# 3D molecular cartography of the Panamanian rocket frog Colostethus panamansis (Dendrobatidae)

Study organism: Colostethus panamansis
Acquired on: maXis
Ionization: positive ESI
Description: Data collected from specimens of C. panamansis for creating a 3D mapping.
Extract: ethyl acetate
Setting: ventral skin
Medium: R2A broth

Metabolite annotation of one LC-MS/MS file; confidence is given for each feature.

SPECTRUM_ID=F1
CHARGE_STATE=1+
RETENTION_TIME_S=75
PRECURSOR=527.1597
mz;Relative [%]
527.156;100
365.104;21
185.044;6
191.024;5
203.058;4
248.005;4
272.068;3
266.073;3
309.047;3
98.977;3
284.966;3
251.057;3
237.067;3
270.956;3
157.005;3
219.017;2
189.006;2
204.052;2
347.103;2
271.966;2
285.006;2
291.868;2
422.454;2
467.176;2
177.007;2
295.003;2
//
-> Composition C18H32NaO16+; not identified further. Likely class: Organooxygen compounds.
Peak assignments: 251.057 C12H11O6+; 309.047 C10H13O11+; 365.104 C12H22NaO11+; 527.156 C18H32NaO16+ precursor

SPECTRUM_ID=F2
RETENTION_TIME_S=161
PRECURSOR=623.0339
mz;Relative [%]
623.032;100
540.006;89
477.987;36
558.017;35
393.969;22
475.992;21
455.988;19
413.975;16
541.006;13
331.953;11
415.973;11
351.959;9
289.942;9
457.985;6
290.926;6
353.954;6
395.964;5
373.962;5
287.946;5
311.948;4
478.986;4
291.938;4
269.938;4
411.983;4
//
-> No annotation.

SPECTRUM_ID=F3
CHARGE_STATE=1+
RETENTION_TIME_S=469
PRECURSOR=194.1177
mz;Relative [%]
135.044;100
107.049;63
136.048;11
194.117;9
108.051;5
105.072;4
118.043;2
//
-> Composition C11H16NO2+; not identified further.
Peak assignments: 107.049 C7H7O+ (C4H9NO lost); 135.044 C8H7O2+ (C3H9N lost); 194.117 C11H16NO2+ precursor
Chance of each structure: (4-carboxyphenyl)methyl-trimethylazanium, C[N+](C)(C)Cc1ccc(C(=O)O)cc1 as [M]+ 14%; 2-phenyl-2-(trimethylazaniumyl)acetate, C[N+](C)(C)C(C(=O)[O-])c1ccccc1 as [M+H]+ 3%; C[N+](C)(C)CC(=O)c1ccc(O)cc1 as [M]+ (in silico) 3%; something else 80%
